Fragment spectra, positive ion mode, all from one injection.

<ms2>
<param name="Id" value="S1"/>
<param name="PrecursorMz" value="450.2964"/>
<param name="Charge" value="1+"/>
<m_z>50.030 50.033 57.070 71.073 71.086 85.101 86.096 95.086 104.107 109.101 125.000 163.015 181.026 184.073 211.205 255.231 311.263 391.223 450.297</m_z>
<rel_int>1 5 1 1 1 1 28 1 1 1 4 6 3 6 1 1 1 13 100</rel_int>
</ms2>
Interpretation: Assigned ions: 391.223 C19H36O6P+, 184.073 C5H15NO4P+, 163.015 C5H8O4P+, 86.096 C5H12N+. Ion formula C22H45NO6P+; adduct and structure open. Confidence 0.98. Observed at 818 s.

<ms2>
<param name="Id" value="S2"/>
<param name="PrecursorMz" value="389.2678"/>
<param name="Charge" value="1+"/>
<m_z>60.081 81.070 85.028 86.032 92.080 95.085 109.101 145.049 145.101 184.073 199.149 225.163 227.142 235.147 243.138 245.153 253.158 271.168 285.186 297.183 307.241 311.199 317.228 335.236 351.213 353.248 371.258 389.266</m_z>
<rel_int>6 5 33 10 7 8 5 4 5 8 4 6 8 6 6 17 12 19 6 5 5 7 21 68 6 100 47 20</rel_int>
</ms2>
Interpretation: Fragments: 371.258 C24H35O3+, 353.248 C24H33O2+, 335.236 C24H31O+, 85.028 C4H5O2+. Ion formula C24H37O4+; adduct and structure open. Class: Steroids and steroid derivatives. Confidence 1.00. Observed at 808 s.

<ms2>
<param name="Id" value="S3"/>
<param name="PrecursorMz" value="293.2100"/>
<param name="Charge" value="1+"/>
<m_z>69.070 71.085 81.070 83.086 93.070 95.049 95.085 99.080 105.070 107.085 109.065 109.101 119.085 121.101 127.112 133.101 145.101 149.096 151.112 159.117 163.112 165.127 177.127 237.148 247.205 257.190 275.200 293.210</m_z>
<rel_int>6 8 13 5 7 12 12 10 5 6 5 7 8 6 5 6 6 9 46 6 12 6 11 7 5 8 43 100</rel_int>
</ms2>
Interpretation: Fragment formulas: 275.200 C18H27O2+, 163.112 C11H15O+, 151.112 C10H15O+, 95.085 C7H11+, 95.049 C6H7O+, 81.070 C6H9+. Ion formula C18H29O3+; adduct and structure open. Confidence 1.00. Observed at 825 s.

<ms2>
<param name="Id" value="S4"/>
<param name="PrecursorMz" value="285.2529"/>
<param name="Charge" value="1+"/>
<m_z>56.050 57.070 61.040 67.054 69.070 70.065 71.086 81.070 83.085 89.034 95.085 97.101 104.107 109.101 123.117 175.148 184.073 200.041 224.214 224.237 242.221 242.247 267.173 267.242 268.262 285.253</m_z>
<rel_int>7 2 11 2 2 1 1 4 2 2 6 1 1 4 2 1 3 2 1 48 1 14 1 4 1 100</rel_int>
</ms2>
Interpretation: Main product ions: 267.242 C16H31N2O+, 242.247 C15H32NO+, 224.237 C15H30N+, 95.085 C7H11+, 81.070 C6H9+, 56.050 C3H6N+. Ion formula C16H33N2O2+; adduct and structure open. Confidence 0.99. Observed at 817 s.

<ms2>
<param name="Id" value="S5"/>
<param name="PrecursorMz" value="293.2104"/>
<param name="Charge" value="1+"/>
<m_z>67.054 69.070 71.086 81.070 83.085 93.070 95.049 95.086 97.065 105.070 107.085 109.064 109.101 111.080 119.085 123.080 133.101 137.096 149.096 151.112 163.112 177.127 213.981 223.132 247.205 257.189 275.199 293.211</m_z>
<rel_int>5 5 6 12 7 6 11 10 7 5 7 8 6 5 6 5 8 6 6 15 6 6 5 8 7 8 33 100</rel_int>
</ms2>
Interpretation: Fragment formulas: 275.199 C18H27O2+, 151.112 C10H15O+. Ion formula C18H29O3+; adduct and structure open. Confidence 1.00. Observed at 794 s.

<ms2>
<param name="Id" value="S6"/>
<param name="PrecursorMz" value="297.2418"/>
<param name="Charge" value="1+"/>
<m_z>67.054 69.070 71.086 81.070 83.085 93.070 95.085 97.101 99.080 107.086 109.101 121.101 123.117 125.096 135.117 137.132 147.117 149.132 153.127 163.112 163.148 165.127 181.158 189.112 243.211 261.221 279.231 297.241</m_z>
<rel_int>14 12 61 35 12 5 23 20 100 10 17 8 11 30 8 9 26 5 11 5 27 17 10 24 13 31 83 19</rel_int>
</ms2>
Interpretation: Fragment formulas: 279.231 C18H31O2+, 99.080 C6H11O+. Ion formula C18H33O3+; adduct and structure open. Confidence 1.00. Observed at 812 s.

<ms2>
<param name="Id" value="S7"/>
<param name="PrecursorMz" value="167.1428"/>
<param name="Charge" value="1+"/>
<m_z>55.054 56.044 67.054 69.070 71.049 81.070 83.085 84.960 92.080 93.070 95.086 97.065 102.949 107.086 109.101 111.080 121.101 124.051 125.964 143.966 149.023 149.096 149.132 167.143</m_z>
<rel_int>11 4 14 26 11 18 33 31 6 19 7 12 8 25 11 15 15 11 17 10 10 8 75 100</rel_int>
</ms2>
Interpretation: Fragment formulas: 149.132 C11H17+, 107.086 C8H11+, 93.070 C7H9+, 83.085 C6H11+, 81.070 C6H9+, 69.070 C5H9+. Ion formula C11H19O+; adduct and structure open. Confidence 1.00. Observed at 789 s.

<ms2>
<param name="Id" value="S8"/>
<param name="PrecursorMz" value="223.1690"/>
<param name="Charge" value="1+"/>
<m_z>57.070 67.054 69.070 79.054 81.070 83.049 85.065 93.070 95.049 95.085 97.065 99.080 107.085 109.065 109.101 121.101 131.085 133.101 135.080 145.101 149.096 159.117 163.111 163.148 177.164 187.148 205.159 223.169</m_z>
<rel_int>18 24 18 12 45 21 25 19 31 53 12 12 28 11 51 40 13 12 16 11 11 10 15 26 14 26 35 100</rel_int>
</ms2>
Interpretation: Main product ions: 109.101 C8H13+, 95.085 C7H11+. Ion formula C14H23O2+; adduct and structure open. Confidence 1.00. Observed at 820 s.

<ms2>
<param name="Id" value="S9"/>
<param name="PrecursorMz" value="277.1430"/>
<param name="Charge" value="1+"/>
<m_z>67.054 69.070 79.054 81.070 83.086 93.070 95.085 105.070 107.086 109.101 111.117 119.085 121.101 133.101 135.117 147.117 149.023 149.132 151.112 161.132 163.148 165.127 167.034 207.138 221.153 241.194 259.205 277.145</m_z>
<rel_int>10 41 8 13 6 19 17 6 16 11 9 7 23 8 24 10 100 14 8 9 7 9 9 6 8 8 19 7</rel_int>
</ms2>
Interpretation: Peaks explained: 149.023 C8H5O3+, 135.117 C10H15+, 121.101 C9H13+, 69.070 C5H9+. Ion formula C16H21O4+; adduct and structure open. Confidence 0.98. Observed at 824 s.

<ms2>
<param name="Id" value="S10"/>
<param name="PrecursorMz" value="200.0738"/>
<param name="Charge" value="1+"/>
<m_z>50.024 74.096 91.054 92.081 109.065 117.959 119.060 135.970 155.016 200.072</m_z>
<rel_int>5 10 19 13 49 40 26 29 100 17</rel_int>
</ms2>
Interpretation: Assigned ions: 155.016 C7H7O2S+, 109.065 C7H9O+, 91.054 C7H7+. Ion formula C9H14NO2S+; adduct and structure open. Confidence 1.00. Observed at 802 s.

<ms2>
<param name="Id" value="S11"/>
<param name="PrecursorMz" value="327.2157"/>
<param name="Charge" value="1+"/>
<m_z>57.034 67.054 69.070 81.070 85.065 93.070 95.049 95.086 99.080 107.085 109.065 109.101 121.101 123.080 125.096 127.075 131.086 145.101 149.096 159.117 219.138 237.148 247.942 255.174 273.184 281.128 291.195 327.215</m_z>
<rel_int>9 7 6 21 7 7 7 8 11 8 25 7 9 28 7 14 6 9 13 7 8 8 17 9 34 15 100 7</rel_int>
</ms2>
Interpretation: Assigned ions: 291.195 C18H27O3+, 273.184 C18H25O2+. Ion formula C18H31O5+; adduct and structure open. Confidence 1.00. Observed at 818 s.

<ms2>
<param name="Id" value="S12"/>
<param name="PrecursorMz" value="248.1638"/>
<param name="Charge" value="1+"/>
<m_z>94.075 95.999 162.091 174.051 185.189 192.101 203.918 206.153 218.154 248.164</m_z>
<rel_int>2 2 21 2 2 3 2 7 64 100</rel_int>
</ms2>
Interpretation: Fragments: 218.154 C14H20NO+, 206.153 C13H20NO+, 162.091 C10H12NO+. Ion formula C15H22NO2+; adduct and structure open. Confidence 0.99. Observed at 787 s.

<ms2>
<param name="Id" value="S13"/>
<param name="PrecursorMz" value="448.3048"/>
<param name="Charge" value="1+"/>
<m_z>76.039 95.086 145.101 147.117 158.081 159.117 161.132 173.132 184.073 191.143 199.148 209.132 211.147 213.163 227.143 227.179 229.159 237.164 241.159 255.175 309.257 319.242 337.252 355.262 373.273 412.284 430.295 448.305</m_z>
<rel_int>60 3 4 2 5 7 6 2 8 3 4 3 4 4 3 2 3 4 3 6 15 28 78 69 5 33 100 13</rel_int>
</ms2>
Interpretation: Ion formula C26H42NO5+; adduct and structure open. Class: Steroids and steroid derivatives. Confidence 1.00. Observed at 814 s.

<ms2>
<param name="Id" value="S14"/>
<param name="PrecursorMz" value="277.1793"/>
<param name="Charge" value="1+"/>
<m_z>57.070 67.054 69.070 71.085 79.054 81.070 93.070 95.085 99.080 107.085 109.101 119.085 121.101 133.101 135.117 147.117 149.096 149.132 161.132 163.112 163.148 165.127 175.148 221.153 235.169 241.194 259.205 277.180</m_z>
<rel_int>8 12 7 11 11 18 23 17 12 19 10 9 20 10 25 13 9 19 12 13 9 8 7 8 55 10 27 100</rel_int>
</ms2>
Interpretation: Ion formula C17H25O3+; adduct and structure open. Confidence 0.97. Observed at 833 s.

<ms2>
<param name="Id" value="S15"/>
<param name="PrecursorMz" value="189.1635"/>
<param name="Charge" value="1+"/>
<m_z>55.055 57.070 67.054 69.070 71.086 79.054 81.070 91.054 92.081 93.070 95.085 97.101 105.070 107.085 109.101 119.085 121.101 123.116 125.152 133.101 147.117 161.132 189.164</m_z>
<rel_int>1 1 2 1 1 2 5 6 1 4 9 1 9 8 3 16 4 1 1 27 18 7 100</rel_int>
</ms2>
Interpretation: Peaks explained: 147.117 C11H15+, 133.101 C10H13+, 119.085 C9H11+, 105.070 C8H9+. Ion formula C14H21+; adduct and structure open. Confidence 1.00. Observed at 801 s.

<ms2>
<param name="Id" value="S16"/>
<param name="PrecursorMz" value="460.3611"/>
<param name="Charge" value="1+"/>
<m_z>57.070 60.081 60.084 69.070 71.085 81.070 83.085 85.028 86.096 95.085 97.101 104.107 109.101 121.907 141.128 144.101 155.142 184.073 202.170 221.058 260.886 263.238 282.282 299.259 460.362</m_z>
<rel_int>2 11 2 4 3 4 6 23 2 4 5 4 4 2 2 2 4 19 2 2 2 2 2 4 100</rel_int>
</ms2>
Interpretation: Peaks explained: 97.101 C7H13+, 85.028 C4H5O2+, 83.085 C6H11+, 60.081 C3H10N+. Level 3: CAR 18:0;O2 | C25H49NO6 | [M+H]+. Observed at 802 s.

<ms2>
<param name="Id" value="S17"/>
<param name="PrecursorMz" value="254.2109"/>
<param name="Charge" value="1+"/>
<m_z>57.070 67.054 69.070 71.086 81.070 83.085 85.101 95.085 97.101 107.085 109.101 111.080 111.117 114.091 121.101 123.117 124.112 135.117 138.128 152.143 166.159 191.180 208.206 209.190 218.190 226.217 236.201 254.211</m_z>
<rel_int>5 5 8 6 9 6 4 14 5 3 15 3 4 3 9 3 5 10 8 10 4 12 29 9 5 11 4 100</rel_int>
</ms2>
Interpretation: Fragment formulas: 208.206 C14H26N+, 109.101 C8H13+. Ion formula C15H28NO2+; adduct and structure open. Confidence 0.99. Observed at 822 s.

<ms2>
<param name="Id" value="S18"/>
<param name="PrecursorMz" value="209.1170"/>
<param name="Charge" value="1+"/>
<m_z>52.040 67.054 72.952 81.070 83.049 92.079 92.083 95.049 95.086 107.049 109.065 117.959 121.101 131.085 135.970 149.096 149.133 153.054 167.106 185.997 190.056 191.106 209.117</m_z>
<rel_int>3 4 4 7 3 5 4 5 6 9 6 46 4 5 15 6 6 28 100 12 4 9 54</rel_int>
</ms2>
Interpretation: Peaks explained: 167.106 C10H15O2+, 153.054 C8H9O3+. Ion formula C12H17O3+; adduct and structure open. Confidence 0.99. Observed at 797 s.

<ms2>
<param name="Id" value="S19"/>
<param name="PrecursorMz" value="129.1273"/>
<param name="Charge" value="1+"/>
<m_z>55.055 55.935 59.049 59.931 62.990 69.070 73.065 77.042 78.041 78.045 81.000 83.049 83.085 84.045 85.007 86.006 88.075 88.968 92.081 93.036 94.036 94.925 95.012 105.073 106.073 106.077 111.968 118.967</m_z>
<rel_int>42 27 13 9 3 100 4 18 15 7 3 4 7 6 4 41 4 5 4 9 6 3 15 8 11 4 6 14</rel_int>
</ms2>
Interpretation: Assigned ions: 83.085 C6H11+, 73.065 C4H9O+, 69.070 C5H9+, 59.049 C3H7O+, 55.055 C4H7+. C8H17O+; most likely C8H16O as [M+H]+. No structure assigned. Confidence 0.97. Observed at 819 s.

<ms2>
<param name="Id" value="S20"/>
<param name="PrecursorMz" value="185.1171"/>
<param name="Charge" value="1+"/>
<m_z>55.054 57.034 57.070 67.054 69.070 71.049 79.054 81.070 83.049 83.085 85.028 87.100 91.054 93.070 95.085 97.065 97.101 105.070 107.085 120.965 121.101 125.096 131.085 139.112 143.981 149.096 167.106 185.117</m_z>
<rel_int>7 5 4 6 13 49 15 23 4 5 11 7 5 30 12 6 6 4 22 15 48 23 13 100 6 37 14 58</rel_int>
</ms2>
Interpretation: Fragments: 139.112 C9H15O+, 121.101 C9H13+, 71.049 C4H7O+. Ion formula C10H17O3+; adduct and structure open. Confidence 1.00. Observed at 815 s.

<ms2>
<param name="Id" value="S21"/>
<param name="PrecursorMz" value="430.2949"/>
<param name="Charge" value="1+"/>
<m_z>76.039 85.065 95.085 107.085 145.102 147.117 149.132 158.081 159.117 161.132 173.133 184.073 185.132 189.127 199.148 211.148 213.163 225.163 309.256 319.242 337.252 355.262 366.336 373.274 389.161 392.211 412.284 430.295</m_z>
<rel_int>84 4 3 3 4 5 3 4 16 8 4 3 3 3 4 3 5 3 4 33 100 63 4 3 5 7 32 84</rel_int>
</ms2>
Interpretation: Assigned ions: 355.262 C24H35O2+, 337.252 C24H33O+, 76.039 C2H6NO2+. Ion formula C26H40NO4+; adduct and structure open. Class: Steroids and steroid derivatives. Confidence 1.00. Observed at 811 s.

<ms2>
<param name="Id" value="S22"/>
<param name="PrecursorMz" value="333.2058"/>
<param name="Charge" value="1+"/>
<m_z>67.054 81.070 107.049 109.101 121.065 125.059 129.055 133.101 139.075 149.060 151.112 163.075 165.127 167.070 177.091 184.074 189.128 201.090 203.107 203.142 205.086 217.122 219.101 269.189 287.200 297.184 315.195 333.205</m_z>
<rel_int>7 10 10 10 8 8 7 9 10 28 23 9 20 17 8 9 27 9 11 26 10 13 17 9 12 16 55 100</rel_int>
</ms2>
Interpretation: Main product ions: 315.195 C20H27O3+, 203.142 C14H19O+, 189.128 C13H17O+, 165.127 C11H17O+, 151.112 C10H15O+, 149.060 C9H9O2+. Ion formula C20H29O4+; adduct and structure open. Confidence 1.00. Observed at 810 s.

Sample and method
Organism: Homo sapiens
Sample: material: serum (reference material SRM 971); method: LC-MS/MS positive, data-dependent MS2 setting IE2
Project: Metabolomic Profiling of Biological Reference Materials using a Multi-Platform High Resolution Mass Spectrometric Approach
Keywords: Metabolomics, Biofluid
